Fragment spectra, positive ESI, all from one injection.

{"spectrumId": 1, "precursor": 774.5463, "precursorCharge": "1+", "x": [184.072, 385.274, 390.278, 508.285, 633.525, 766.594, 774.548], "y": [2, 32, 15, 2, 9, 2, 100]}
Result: [M+H]+ of C45H76NO7P. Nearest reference: PE O-40:8; the fit is partial. tR 6.7 min.
Annotated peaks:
- 184.072: C5H15NO4P+
- 385.274: C25H37O3+
- 774.548: C45H77NO7P+ precursor

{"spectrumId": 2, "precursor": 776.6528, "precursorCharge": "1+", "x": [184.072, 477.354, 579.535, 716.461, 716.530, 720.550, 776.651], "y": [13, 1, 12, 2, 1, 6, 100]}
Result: Level 3: PC O-36:0 | C44H90NO7P | [M+H]+. tR 8.1 min.
Annotated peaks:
- 184.072: C5H15NO4P+
- 579.535: C37H71O4+
- 776.651: C44H91NO7P+ precursor

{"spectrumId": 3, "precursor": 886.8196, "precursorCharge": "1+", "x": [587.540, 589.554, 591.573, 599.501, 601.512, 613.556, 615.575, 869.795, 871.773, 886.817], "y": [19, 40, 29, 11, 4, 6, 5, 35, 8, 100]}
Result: Tentative composition C57H108NO5+. tR 10.9 min.
Annotated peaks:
- 587.540: C39H71O3+
- 589.554: C39H73O3+
- 591.573: C39H75O3+
- 613.556: C41H73O3+
- 869.795: C57H105O5+
- 886.817: C57H108NO5+ precursor

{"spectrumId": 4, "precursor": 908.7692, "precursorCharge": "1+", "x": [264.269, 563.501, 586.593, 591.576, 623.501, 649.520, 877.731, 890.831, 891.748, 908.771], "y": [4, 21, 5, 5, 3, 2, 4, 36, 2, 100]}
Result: triacylglycerol; TG 55:7; C58H98O6; [M+NH4]+. tR 10.3 min.
Annotated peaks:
- 264.269: C18H34N+
- 563.501: C36H67O4+
- 586.593: C40H76NO+
- 591.576: C42H73N+•
- 623.501: C41H67O4+
- 649.520: C43H69O4+
- 877.731: C57H97O6+
- 908.771: C58H102NO6+ precursor

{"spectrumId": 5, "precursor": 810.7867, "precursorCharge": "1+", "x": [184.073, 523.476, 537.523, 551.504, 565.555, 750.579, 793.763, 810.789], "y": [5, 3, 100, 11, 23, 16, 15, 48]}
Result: Tentative composition C51H104NO5+. tR 11.0 min.
Annotated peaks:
- 537.523: C35H69O3+
- 565.555: C37H73O3+
- 793.763: C51H101O5+
- 810.789: C51H104NO5+ precursor

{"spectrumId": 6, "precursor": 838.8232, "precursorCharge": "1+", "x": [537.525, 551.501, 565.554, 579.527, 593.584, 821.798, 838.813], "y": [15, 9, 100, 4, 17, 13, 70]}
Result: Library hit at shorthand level: TG O-50:0 | C53H104O5 | [M+NH4]+. Sum composition; the individual chains are not resolved. (ether triacylglycerol). tR 11.3 min.
Annotated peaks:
- 537.525: C35H69O3+
- 565.554: C37H73O3+
- 593.584: C39H77O3+
- 838.813: C53H108NO5+ precursor

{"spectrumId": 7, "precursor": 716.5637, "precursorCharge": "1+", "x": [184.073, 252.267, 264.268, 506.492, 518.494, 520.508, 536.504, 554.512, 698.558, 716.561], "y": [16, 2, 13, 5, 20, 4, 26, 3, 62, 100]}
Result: Likely formula C40H77NO9 ([M+H]+, ion C40H78NO9+). Likely class: Sphingolipids. tR 6.0 min.
Annotated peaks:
- 184.073: C9H12O4+•
- 264.268: C18H34N+
- 506.492: C33H64NO2+
- 518.494: C34H64NO2+
- 520.508: C34H66NO2+
- 536.504: C34H66NO3+
- 554.512: C34H68NO4+
- 698.558: C40H76NO8+
- 716.561: C40H78NO9+ precursor

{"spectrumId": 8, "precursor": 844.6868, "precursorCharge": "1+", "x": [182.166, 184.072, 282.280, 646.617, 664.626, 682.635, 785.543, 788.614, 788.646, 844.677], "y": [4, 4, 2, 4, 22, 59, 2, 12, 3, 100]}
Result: Level 3: C48H93NO10 | [M+H]+ | HexCer 42:1;O4 or isomer. Sum composition; the individual chains are not resolved. tR 7.7 min.
Annotated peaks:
- 282.280: C18H36NO+
- 664.626: C42H82NO4+
- 682.635: C42H84NO5+
- 844.677: C48H94NO10+ precursor

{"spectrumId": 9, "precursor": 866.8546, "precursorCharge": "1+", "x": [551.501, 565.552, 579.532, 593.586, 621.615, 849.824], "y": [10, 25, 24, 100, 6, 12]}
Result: Tentative composition C55H112NO5+. tR 11.5 min.
Annotated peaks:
- 565.552: C37H73O3+
- 593.586: C39H77O3+
- 621.615: C41H81O3+
- 849.824: C55H109O5+

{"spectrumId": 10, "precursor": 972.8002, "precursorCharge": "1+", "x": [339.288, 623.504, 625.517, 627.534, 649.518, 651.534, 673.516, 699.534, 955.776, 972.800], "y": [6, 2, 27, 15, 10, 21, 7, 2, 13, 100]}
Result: Lipid: TG 60:10 (C63H102O6, [M+NH4]+). tR 10.3 min.
Annotated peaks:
- 339.288: C21H39O3+
- 625.517: C41H69O4+
- 627.534: C41H71O4+
- 649.518: C43H69O4+
- 651.534: C43H71O4+
- 673.516: C45H69O4+
- 699.534: C47H71O4+
- 955.776: C63H103O6+
- 972.800: C63H106NO6+ precursor

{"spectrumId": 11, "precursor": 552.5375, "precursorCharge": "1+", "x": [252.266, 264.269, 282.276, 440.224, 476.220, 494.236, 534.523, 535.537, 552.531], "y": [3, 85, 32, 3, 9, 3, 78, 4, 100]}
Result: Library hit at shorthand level: Cer 18:1;O2/17:0 | C35H69NO3 | [M+H]+. Double-bond positions are not determined. tR 7.9 min.
Annotated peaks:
- 264.269: C18H34N+
- 534.523: C35H68NO2+
- 552.531: C35H70NO3+ precursor

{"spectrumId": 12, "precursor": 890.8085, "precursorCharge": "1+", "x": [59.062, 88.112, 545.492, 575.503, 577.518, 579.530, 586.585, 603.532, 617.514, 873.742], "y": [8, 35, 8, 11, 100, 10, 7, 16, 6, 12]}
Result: The ion is C56H108NO6+. Likely class: Glycerolipids. tR 10.2 min.
Annotated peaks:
- 545.492: C36H65O3+
- 575.503: C37H67O4+
- 577.518: C37H69O4+
- 579.530: C37H71O4+
- 603.532: C39H71O4+

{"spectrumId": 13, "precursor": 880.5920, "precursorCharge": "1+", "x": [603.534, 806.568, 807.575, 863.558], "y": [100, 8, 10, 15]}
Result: Level 3: PI 36:2 | C45H83O13P | [M+NH4]+. tR 6.1 min.
Annotated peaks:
- 603.534: C39H71O4+
- 807.575: C43H84O11P+
- 863.558: C45H84O13P+

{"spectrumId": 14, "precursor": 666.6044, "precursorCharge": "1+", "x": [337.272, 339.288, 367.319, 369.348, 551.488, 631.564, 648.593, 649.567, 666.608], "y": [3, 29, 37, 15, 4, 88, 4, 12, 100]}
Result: diacylglycerol; DG 18:1_20:1; C41H76O5; [M+NH4]+. tR 8.6 min.
Annotated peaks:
- 339.288: C21H39O3+
- 367.319: C23H43O3+
- 631.564: C41H75O4+
- 648.593: C41H78NO4+
- 666.608: C41H80NO5+ precursor

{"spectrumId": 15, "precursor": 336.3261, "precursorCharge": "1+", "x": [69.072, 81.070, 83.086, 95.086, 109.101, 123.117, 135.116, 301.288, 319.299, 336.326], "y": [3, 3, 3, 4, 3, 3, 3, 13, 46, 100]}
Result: The ion is C22H42NO+. tR 3.9 min.
Annotated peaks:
- 81.070: C6H9+
- 83.086: C6H11+
- 95.086: C7H11+
- 109.101: C8H13+
- 123.117: C9H15+
- 135.116: C10H15+
- 301.288: C22H37+
- 319.299: C22H39O+
- 336.326: C22H42NO+ precursor

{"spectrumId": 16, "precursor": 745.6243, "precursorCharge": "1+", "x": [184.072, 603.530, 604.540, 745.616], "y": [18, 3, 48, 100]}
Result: Likely formula C42H85N2O6P ([M+H]+, ion C42H86N2O6P+). tR 6.9 min.
Annotated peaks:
- 604.540: C35H75NO4P+
- 745.616: C42H86N2O6P+ precursor

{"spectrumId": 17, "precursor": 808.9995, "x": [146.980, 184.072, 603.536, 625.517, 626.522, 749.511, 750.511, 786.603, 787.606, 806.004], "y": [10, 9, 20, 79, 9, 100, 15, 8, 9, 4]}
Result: No annotation. tR 6.9 min.

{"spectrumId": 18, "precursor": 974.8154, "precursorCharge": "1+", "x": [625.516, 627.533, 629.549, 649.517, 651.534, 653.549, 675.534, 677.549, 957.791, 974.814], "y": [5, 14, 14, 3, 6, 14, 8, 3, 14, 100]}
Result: Lipid: TG 60:9 (C63H104O6, [M+NH4]+). tR 10.4 min.
Annotated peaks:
- 625.516: C41H69O4+
- 627.533: C41H71O4+
- 629.549: C41H73O4+
- 649.517: C43H69O4+
- 651.534: C43H71O4+
- 653.549: C43H73O4+
- 675.534: C45H71O4+
- 677.549: C45H73O4+
- 957.791: C63H105O6+
- 974.814: C63H108NO6+ precursor

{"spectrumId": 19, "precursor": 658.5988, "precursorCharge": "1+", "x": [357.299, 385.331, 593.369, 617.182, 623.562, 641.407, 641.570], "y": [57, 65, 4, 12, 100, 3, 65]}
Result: Level 4: C39H76O6 | [M+NH4]+. tR 8.1 min.
Annotated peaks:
- 357.299: C21H41O4+
- 385.331: C23H45O4+
- 623.562: C39H75O5+
- 641.570: C39H77O6+

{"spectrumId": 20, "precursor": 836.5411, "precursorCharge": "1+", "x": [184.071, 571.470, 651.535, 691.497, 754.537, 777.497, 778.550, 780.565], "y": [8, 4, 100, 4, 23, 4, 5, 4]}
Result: Level 3: PS 40:6 | C46H78NO10P | [M+H]+. tR 6.1 min.
Annotated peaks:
- 754.537: C42H77NO8P+

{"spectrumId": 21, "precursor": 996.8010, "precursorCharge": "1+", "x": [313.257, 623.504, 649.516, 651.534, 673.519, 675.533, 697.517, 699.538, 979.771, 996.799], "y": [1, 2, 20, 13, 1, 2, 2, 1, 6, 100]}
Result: [M+NH4]+ of TG 62:12, C65H102O6 (rule-based lipid annotation). Only the total of carbons and double bonds is known. tR 10.2 min.
Annotated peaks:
- 623.504: C41H67O4+
- 649.516: C43H69O4+
- 651.534: C43H71O4+
- 673.519: C45H69O4+
- 675.533: C45H71O4+
- 697.517: C47H69O4+
- 699.538: C47H71O4+
- 979.771: C65H103O6+
- 996.799: C65H106NO6+ precursor

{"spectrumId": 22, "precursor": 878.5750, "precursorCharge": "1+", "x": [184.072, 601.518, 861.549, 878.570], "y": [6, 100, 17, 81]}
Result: Likely formula C45H81O13P ([M+NH4]+, ion C45H85NO13P+). Likely class: Glycerophospholipids. tR 5.6 min.
Annotated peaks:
- 184.072: C5H15NO4P+
- 601.518: C39H69O4+
- 861.549: C45H82O13P+
- 878.570: C45H85NO13P+ precursor

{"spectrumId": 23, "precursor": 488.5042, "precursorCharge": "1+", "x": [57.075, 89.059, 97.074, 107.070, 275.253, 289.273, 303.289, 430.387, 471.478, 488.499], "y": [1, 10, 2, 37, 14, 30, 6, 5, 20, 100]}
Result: Likely formula C30H62O3 ([M+NH4]+, ion C30H66NO3+). tR 8.1 min.
Annotated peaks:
- 107.070: C4H11O3+
- 289.273: C17H37O3+
- 303.289: C18H39O3+
- 471.478: C30H63O3+
- 488.499: C30H66NO3+ precursor
Structure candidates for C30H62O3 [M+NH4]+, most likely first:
- 0.22 1-[2-(2-tridecoxyethoxy)ethoxy]tridecane, CCCCCCCCCCCCCOCCOCCOCCCCCCCCCCCCC
- 0.09 1-[2-(2-dodecoxyethoxy)ethoxy]tetradecane, CCCCCCCCCCCCCCOCCOCCOCCCCCCCCCCCC
- 0.04 CCCCCCCCCCCCCCCCCCCCCCCCCCOCCOCCO (in silico)
- 0.65 none of these

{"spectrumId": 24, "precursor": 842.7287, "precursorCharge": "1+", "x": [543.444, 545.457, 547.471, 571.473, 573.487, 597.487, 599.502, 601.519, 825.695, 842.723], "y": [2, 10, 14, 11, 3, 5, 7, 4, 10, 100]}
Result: Likely formula C53H92O6 ([M+NH4]+, ion C53H96NO6+). Likely class: Glycerolipids. tR 9.8 min.
Annotated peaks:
- 545.457: C35H61O4+
- 547.471: C35H63O4+
- 571.473: C37H63O4+
- 573.487: C37H65O4+
- 597.487: C39H65O4+
- 599.502: C39H67O4+
- 601.519: C39H69O4+
- 825.695: C53H93O6+
- 842.723: C53H96NO6+ precursor

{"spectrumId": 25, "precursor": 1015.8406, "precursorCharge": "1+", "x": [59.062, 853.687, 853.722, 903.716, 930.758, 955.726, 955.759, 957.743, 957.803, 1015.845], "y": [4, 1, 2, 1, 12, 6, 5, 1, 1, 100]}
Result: The ion is C65H111N2O6+. This ion alone may not settle the call. tR 10.4 min.
Annotated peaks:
- 903.716: C57H95N2O6+
- 930.758: C60H100NO6+
- 955.759: C62H101NO6+•
- 957.803: C62H105N2O5+
- 1015.845: C65H111N2O6+ precursor

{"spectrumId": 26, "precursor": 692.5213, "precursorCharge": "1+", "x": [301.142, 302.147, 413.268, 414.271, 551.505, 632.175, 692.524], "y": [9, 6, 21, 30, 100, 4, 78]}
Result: phosphatidylethanolamine; PE 32:0; C37H74NO8P; [M+H]+. Sum composition; the individual chains are not resolved. tR 6.8 min.
Annotated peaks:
- 551.505: C35H67O4+
- 692.524: C37H75NO8P+ precursor

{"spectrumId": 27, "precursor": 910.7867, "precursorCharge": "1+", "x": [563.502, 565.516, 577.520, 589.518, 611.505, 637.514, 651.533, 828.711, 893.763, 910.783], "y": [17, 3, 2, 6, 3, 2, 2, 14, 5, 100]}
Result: The ion is C58H104NO6+. Likely class: Glycerolipids. tR 10.4 min.
Annotated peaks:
- 563.502: C36H67O4+
- 565.516: C36H69O4+
- 589.518: C38H69O4+
- 611.505: C40H67O4+
- 637.514: C42H69O4+
- 651.533: C43H71O4+
- 828.711: C52H94NO6+
- 893.763: C58H101O6+
- 910.783: C58H104NO6+ precursor

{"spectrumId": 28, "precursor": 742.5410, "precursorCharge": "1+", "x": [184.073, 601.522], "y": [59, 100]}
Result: The ion is C41H77NO8P+. tR 6.6 min.
Annotated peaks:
- 184.073: C5H15NO4P+
- 601.522: C39H69O4+

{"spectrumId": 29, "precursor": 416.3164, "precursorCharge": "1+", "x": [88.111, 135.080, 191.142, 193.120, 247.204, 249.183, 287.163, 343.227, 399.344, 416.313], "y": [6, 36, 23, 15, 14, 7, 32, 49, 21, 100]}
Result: The ion is C26H42NO3+. tR 4.4 min.
Annotated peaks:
- 135.080: C9H11O+
- 191.142: C13H19O+
- 247.204: C17H27O+
- 249.183: C16H25O2+
- 287.163: C18H23O3+
- 343.227: C22H31O3+
- 416.313: C26H42NO3+ precursor
Structure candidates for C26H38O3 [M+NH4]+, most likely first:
- 0.11 CC(C)(C)c1ccc(OCCCOCCCOc2ccc(C(C)(C)C)cc2)cc1 (in silico)
- 0.89 none of these

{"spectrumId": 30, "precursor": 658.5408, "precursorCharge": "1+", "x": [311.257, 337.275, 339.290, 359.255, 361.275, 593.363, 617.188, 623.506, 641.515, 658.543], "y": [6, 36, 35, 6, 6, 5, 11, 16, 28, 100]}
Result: The ion is C41H72NO5+. Likely class: Glycerolipids. tR 7.3 min.
Annotated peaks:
- 311.257: C19H35O3+
- 339.290: C21H39O3+
- 359.255: C23H35O3+
- 361.275: C26H35N+•
- 623.506: C41H67O4+
- 641.515: C41H69O5+
- 658.543: C41H72NO5+ precursor

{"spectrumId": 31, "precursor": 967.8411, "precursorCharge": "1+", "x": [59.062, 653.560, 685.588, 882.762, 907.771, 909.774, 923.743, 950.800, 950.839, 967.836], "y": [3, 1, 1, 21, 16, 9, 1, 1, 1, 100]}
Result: The ion is C61H111N2O6+. This ion alone may not settle the call. tR 10.7 min.
Annotated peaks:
- 653.560: C42H73N2O3+
- 882.762: C60H100NO3+
- 907.771: C59H103O6+
- 909.774: C58H103NO6+•
- 967.836: C61H111N2O6+ precursor

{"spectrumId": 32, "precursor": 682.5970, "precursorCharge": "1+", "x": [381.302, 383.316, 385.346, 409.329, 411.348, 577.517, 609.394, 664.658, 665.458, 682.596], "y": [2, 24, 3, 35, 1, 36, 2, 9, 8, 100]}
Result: Likely formula C41H76O6 ([M+NH4]+, ion C41H80NO6+). Likely class: Glycerolipids. tR 8.9 min.
Annotated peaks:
- 383.316: C23H43O4+
- 409.329: C25H45O4+
- 577.517: C37H69O4+
- 682.596: C41H80NO6+ precursor

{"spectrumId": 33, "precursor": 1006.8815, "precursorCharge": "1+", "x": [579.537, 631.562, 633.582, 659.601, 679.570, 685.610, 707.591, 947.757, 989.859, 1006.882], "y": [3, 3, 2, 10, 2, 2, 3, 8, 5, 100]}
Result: The ion is C65H116NO6+. Likely class: Glycerolipids. tR 10.9 min.
Annotated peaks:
- 631.562: C41H75O4+
- 633.582: C41H77O4+
- 679.570: C41H77NO6+•
- 685.610: C45H81O4+
- 707.591: C47H79O4+
- 1006.882: C65H116NO6+ precursor

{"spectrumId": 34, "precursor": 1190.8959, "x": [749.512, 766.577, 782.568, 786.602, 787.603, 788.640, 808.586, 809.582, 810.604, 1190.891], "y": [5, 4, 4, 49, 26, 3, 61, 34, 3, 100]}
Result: Unassigned. tR 7.0 min.

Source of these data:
Sample origin: Mus musculus
Treatment: control diet
Material: plasma
Time: 24 weeks of age
Strain: C57BL/6
Data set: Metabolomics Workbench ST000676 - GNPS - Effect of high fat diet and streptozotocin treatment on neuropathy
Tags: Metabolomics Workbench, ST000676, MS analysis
